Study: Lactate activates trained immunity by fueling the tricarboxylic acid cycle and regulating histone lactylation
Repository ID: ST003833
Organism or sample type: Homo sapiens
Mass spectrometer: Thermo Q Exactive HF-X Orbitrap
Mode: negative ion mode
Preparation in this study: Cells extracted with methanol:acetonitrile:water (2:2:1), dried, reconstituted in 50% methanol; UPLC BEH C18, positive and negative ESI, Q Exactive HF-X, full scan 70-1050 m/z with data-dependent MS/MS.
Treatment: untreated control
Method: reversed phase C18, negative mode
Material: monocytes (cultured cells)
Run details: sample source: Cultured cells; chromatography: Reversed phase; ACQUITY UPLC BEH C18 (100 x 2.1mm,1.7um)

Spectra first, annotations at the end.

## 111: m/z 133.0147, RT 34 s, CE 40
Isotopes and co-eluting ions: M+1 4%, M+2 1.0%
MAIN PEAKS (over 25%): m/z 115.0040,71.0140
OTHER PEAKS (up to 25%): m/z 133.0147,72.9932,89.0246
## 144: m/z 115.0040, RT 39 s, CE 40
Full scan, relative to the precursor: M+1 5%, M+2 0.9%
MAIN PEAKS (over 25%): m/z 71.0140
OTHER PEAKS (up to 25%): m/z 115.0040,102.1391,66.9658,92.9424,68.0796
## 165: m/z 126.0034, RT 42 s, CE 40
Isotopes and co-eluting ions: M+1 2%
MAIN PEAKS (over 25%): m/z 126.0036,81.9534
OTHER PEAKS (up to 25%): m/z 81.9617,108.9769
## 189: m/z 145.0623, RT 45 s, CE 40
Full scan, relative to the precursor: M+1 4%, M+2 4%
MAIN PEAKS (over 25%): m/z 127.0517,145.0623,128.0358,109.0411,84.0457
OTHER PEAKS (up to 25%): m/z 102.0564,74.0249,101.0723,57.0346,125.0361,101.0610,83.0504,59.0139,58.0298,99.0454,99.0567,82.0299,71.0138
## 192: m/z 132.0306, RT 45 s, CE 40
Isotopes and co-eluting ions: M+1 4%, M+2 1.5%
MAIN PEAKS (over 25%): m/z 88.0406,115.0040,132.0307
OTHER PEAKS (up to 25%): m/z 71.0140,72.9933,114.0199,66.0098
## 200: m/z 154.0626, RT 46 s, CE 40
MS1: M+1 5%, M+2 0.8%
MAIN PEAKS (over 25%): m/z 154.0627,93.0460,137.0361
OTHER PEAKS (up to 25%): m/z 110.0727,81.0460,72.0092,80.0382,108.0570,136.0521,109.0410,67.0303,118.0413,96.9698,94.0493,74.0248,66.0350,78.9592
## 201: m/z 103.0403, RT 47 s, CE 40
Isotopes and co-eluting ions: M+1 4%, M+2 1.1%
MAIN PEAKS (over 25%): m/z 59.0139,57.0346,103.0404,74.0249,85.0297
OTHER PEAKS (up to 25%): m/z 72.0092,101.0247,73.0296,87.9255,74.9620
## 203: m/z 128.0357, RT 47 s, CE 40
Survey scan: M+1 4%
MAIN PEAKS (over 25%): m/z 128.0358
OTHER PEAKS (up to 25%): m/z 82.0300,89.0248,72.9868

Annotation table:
111 (133.0147): Composition C4H5O5-; not identified further.
Peaks:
- 133.0147 = C4H5O5- (precursor)
- 115.0040 = C4H3O4- (loss of H2O)
- 89.0246 = C3H5O3- (loss of CO2)
- 72.9932 = C2HO3- (loss of C2H4O2)
- 71.0140 = C3H3O2- (loss of CH2O3)
144 (115.0040): Composition C4H3O4-; not identified further. May be an in-source fragment.
Peaks:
- 115.0040 = C4H3O4- (precursor)
- 71.0140 = C3H3O2- (loss of CO2)
165 (126.0034): Unassigned.
189 (145.0623): Neutral formula C5H10N2O3 ([M-H]-); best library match Glutamine, SMILES N=C(O)CCC(N)C(=O)O. The isomer Ala-gly (CC(N)C(=O)NCC(=O)O) fits about as well. Belongs to Organic acids and derivatives > Carboxylic acids and derivatives.
Peaks:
- 145.0623 = C5H9N2O3- (precursor)
- 128.0358 = C5H6NO3- (loss of NH3)
- 127.0517 = C5H7N2O2- (loss of H2O)
- 109.0411 = C5H5N2O- (loss of 2 H2O)
- 102.0564 = C4H8NO2- (loss of HNCO)
- 101.0723 = C4H9N2O- (loss of CO2)
- 99.0567 = C4H7N2O- (loss of CH2O2)
- 84.0457 = C4H6NO- (loss of CH3NO2)
- 82.0299 = C4H4NO- (loss of CH5NO2)
- 74.0249 = C2H4NO2- (loss of C3H5NO)
- 71.0138 = C3H3O2- (loss of C2H6N2O)
- 59.0139 = C2H3O2- (loss of C3H6N2O)
- 58.0298 = C2H4NO- (loss of C3H5NO2)
- 57.0346 = C3H5O- (loss of C2H4N2O2)
192 (132.0306): Aspartic acid, NC(CC(=O)O)C(=O)O; C4H7NO4, [M-H]-. No standard was run. Likely class: Carboxylic acids and derivatives.
Peaks:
- 132.0307 = C4H6NO4- (precursor)
- 115.0040 = C4H3O4- (loss of NH3)
- 88.0406 = C3H6NO2- (loss of CO2)
- 71.0140 = C3H3O2- (loss of CH3NO2)
Chance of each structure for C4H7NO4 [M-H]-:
- Aspartic acid, NC(CC(=O)O)C(=O)O 0.97
- none of these 0.03
200 (154.0626): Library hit: histidine; C6H9N3O2; [M-H]-; NC(Cc1c[nH]cn1)C(=O)O. Regioisomers cannot be ruled out by MS2. Class: Carboxylic acids and derivatives.
Peaks:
- 154.0627 = C6H8N3O2- (precursor)
- 137.0361 = C6H5N2O2- (loss of NH3)
- 136.0521 = C6H6N3O- (loss of H2O)
- 118.0413 = C6H4N3- (loss of 2 H2O)
- 110.0727 = C5H8N3- (loss of CO2)
- 109.0410 = C5H5N2O- (loss of CH3NO)
- 108.0570 = C5H6N3- (loss of CH2O2)
- 93.0460 = C5H5N2- (loss of CH3NO2)
- 81.0460 = C4H5N2- (*Cc1c[nH]cn1)
- 74.0248 = C2H4NO2- glycinate
- 72.0092 = C2H2NO2- (loss of C4H6N2)
- 67.0303 = C3H3N2- (loss of C3H5NO2)
- 66.0350 = C4H4N- (loss of C2H4N2O2)
201 (103.0403): Composition C4H7O3-; not identified further.
Peaks:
- 103.0404 = C4H7O3- (precursor)
- 85.0297 = C4H5O2- (loss of H2O)
- 73.0296 = C3H5O2- (loss of CH2O)
- 59.0139 = C2H3O2- (loss of C2H4O)
- 57.0346 = C3H5O- (loss of CH2O2)
203 (128.0357): Composition C5H6NO3-; not identified further.
Peaks:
- 128.0358 = C5H6NO3- (precursor)
- 89.0248 = C3H5O3- (loss of C2HN)
- 82.0300 = C4H4NO- (loss of CH2O2)
